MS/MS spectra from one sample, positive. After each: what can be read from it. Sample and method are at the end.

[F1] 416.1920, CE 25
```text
* 159.1169 / 999 = C12H15+
* 363.1440 / 505 = C19H23O7+ loss of 2 H2O + NH3
* 205.1225 / 149 = C13H17O2+
* 299.1277 / 125 = C18H19O4+
* 317.1383 / 100 = C18H21O5+ loss of CH9NO4
* 303.0957 / 61
* 89.0596 / 60 = C4H9O2+
* 227.1059 / 56
* 345.1333 / 55 = C19H21O6+ loss of H9NO3
* 141.0178 / 53 = C6H5O4+
* 271.1327 / 53 = C17H19O3+
* 301.1526 / 52
* 327.1223 / 52 = C19H19O5+ loss of H11NO4
* 213.1273 / 49 = C15H17O+
* 117.0695 / 45 = C9H9+
* 287.1288 / 44 = C17H19O4+
* 281.1173 / 43 = C18H17O3+
* 205.0861 / 40 = C12H13O3+
```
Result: C19H30NO9+; most likely C19H26O9 as [M+NH4]+. No structure assigned.

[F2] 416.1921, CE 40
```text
* 159.1169 / 999 = C12H15+
* 141.0184 / 78 = C6H5O4+
* 85.0284 / 58 = C4H5O2+
* 117.0700 / 45 = C9H9+
```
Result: C19H30NO9+; most likely C19H26O9 as [M+NH4]+. No structure assigned.

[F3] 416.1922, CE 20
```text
* 363.1442 / 999 = C19H23O7+ loss of 2 H2O + NH3
* 159.1172 / 607 = C12H15+
* 89.0600 / 409 = C4H9O2+
* 133.0865 / 333 = C6H13O3+
* 205.1230 / 236 = C13H17O2+
* 134.0895 / 134
* 345.1348 / 105 = C19H21O6+ loss of H9NO3
* 147.0803 / 86 = C10H11O+
* 90.0632 / 86
* 371.2287 / 81
* 159.0292 / 77 = C6H7O5+
* 187.0756 / 60 = C12H11O2+
* 240.1232 / 59 = C12H18NO4+
* 141.0185 / 59 = C6H5O4+
* 284.0695 / 55
* 254.8564 / 54
* 175.9819 / 51 = C4H2NO7+
* 96.1118 / 50
* 393.0829 / 50
* 259.0517 / 50
* 253.2037 / 45
```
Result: C19H30NO9+; most likely C19H26O9 as [M+NH4]+. No structure assigned.

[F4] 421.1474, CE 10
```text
* 421.1466 / 999 = precursor
* 245.0785 / 13 = C12H14NaO4+
* 403.1359 / 12 = C19H24NaO8+ loss of H2O
* 245.1152 / 8 = C13H18NaO3+
* 361.0617 / 8
* 245.1282 / 7
```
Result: Composition C19H26NaO9+; not identified further.

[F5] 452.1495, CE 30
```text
* 331.1295 / 999 = C17H19N2O5+
* 363.1016 / 651 = C17H19N2O5S+ loss of C3H7NO2
* 332.1373 / 358 = C17H20N2O5+•
* 276.1601 / 307 = C16H22NO3+
* 271.1082 / 217 = C15H15N2O3+
* 365.1172 / 127 = C17H21N2O5S+ loss of C3H5NO2
* 272.1159 / 88
* 333.1451 / 85 = C17H21N2O5+
* 452.1502 / 80 = precursor
* 392.1283 / 77 = C18H22N3O5S+ loss of C2H4O2
* 305.0957 / 62 = C15H17N2O3S+
* 152.0710 / 59 = C8H10NO2+
* 313.1190 / 46 = C17H17N2O4+
* 271.0754 / 41
```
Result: C20H26N3O7S+; most likely C20H25N3O7S as [M+H]+. No structure assigned. Class: Carboxylic acids and derivatives.

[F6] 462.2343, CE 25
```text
* 462.2344 / 999 = precursor
* 85.0288 / 551 = C4H5O2+
* 227.1284 / 130 = C12H19O4+
* 287.1260 / 49
* 97.1012 / 44 = C7H13+
* 286.1072 / 42
* 261.0609 / 30 = C10H13O8+
* 444.2238 / 30 = C21H34NO9+ loss of H2O
* 203.0708 / 28 = C12H11O3+
* 175.1763 / 27
* 411.3017 / 27
* 318.0956 / 27
* 247.9432 / 26
* 116.8701 / 25
* 366.3575 / 23
```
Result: Composition C21H36NO10+; not identified further. Class: Fatty Acyls.

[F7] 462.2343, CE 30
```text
* 85.0287 / 999 = C4H5O2+
* 462.2340 / 597 = precursor
* 227.1283 / 332 = C12H19O4+
* 287.1260 / 80
* 286.1074 / 80
* 286.2019 / 70 = C15H28NO4+
* 261.0609 / 67 = C10H13O8+
* 97.1013 / 64 = C7H13+
* 286.1443 / 52
* 287.0215 / 51
* 151.0754 / 47 = C9H11O2+
* 159.0290 / 40 = C6H7O5+
```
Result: Composition C21H36NO10+; not identified further. Class: Fatty Acyls.

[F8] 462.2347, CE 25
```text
* 462.2344 / 999 = precursor
* 85.0288 / 354 = C4H5O2+
* 227.1282 / 266 = C12H19O4+
* 261.0607 / 63 = C10H13O8+
* 286.1073 / 42
* 444.2240 / 42 = C21H34NO9+ loss of H2O
* 125.0960 / 38 = C8H13O+
* 287.1255 / 36
* 403.1614 / 35 = C18H27O10+ loss of C3H9N
* 247.7978 / 30
* 198.0109 / 30
* 369.2362 / 29
* 216.8768 / 29
* 236.2635 / 28
* 78.0024 / 28
* 247.2731 / 28
* 394.3173 / 28
* 286.2031 / 27
* 382.8935 / 26
* 276.0878 / 25
* 113.8518 / 25
* 399.4856 / 24
* 63.0825 / 24
* 284.1775 / 24
* 73.0377 / 23
* 131.0343 / 21 = C5H7O4+
* 86.9298 / 18
* 201.0093 / 17
```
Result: Composition C21H36NO10+; not identified further. Class: Fatty Acyls.

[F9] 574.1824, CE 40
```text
* 266.1076 / 999 = C11H16N5OS+
* 182.0499 / 456 = C6H8N5S+
* 248.0969 / 276 = C11H14N5S+
* 96.0445 / 40 = C5H6NO+
```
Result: C22H32N5O11S+; most likely C22H31N5O11S as [M+H]+. No structure assigned. Class: Purine nucleosides.

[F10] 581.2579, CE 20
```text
* 405.2249 / 999 = C21H34NaO6+
* 581.2570 / 320 = precursor
* 405.1218 / 85
* 263.0438 / 69
```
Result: Composition C27H42NaO12+; not identified further.

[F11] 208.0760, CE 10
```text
* 208.0761 / 999 = precursor
* 180.0812 / 66 = C13H10N+ loss of CO
* 180.1387 / 11
* 125.9866 / 6
* 184.9878 / 6
* 125.0964 / 6
```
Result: Composition C14H10NO+; not identified further.
Possible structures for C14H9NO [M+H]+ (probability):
  Acridine-9-carbaldehyde, O=Cc1c2ccccc2nc2ccccc12 7%
  2-phenylindol-3-one, O=C1C(c2ccccc2)=Nc2ccccc21 4%
  none of these 89%

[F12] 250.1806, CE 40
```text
* 58.0654 / 999 = C3H8N+
* 56.9651 / 114
* 226.9277 / 81
* 178.2261 / 80
* 227.0592 / 69
* 227.9259 / 50
* 224.9283 / 44
* 183.0336 / 41
```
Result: C15H24NO2+; most likely C15H23NO2 as [M+H]+. No structure assigned.
Possible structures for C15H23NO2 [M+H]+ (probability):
  N,O-Desmethyltramadol, CN(C)CC1CCCCC1(O)c1cccc(O)c1 43%
  COc1cccc(C2(O)CCCC2CN(C)C)c1 3%
  none of these 54%

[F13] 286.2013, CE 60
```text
* 85.0286 / 999 = C4H5O2+
* 56.9650 / 151
* 55.0544 / 108 = C4H7+
* 84.9597 / 53
* 60.0807 / 46 = C3H10N+
* 130.9999 / 41
```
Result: Composition C15H28NO4+; not identified further. Class: Fatty Acyls.

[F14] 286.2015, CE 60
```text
* 85.0286 / 999 = C4H5O2+
* 56.9650 / 110
* 55.0544 / 105 = C4H7+
* 57.0336 / 52 = C3H5O+
* 60.0808 / 47 = C3H10N+
* 97.1011 / 44 = C7H13+
```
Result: Composition C15H28NO4+; not identified further. Class: Fatty Acyls.

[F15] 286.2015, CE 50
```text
* 85.0286 / 999 = C4H5O2+
* 56.9649 / 92
* 97.1014 / 81 = C7H13+
* 55.0544 / 60 = C4H7+
* 84.9596 / 58
* 116.9844 / 41
```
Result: Composition C15H28NO4+; not identified further. Class: Fatty Acyls.

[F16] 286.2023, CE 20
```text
* 286.2028 / 999 = precursor
* 85.0287 / 402 = C4H5O2+
* 227.1283 / 370 = C12H19O4+ loss of C3H9N
* 246.0089 / 276
* 245.0113 / 265
* 280.9064 / 119
* 97.1013 / 113 = C7H13+
* 264.0198 / 96
* 263.0236 / 77
* 268.1791 / 71
* 264.0411 / 67
* 217.0167 / 63
* 60.0809 / 60 = C3H10N+
* 263.0435 / 59
* 263.0607 / 58
* 89.0599 / 56
* 226.1324 / 48
* 240.1839 / 47
* 247.0268 / 47
* 171.0808 / 43
* 133.0863 / 39
* 261.0641 / 37
* 85.0650 / 37 = C5H9O+
* 86.0604 / 37 = C4H8NO+
* 267.8997 / 35
* 197.0964 / 32
* 170.1735 / 32
* 233.9454 / 30
* 53.0012 / 24
* 78.1002 / 21
* 108.9818 / 19
* 72.0499 / 18
```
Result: acylcarnitine; CAR 8:1; C15H27NO4; [M+H]+.

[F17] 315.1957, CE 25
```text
* 187.1118 / 999 = C13H15O+
* 315.1955 / 598 = precursor
* 271.1399 / 215
* 269.1896 / 191 = C19H25O+ loss of CH2O2
* 227.1433 / 60 = C16H19O+ loss of C4H8O2
* 199.1116 / 52 = C14H15O+
* 297.1190 / 50
* 213.1276 / 49 = C15H17O+
* 245.1063 / 48
* 251.1251 / 47
* 173.0297 / 42
* 232.9286 / 41
```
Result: C20H27O3+; most likely C20H26O3 as [M+H]+. No structure assigned. Class: Prenol lipids.
Possible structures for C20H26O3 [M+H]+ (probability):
  CC(C)c1ccc2c(c1)C(=O)CC1C(C)(C(=O)O)CCCC21C 34%
  CC(C)c1ccc2c(c1)C(=O)CC1C(C)(OC=O)CCCC21C 4%
  none of these 62%

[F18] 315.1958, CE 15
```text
* 315.1955 / 999 = precursor
* 187.1119 / 159 = C13H15O+
* 251.8988 / 49
* 269.1900 / 43 = C19H25O+ loss of CH2O2
* 250.9010 / 27
* 309.9005 / 25
* 232.9281 / 25
* 297.1854 / 15 = C20H25O2+ loss of H2O
* 251.1257 / 12
* 269.9094 / 9
* 214.9171 / 8
* 233.8879 / 8
```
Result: C20H27O3+; most likely C20H26O3 as [M+H]+. No structure assigned. Class: Prenol lipids.
Possible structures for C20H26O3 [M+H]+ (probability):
  CC(C)c1ccc2c(c1)C(=O)CC1C(C)(C(=O)O)CCCC21C 35%
  CC(C)c1ccc2c(c1)C(=O)CC1C(C)(OC=O)CCCC21C 4%
  none of these 61%

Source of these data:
Organism listed for the study: Homo sapiens
Dataset: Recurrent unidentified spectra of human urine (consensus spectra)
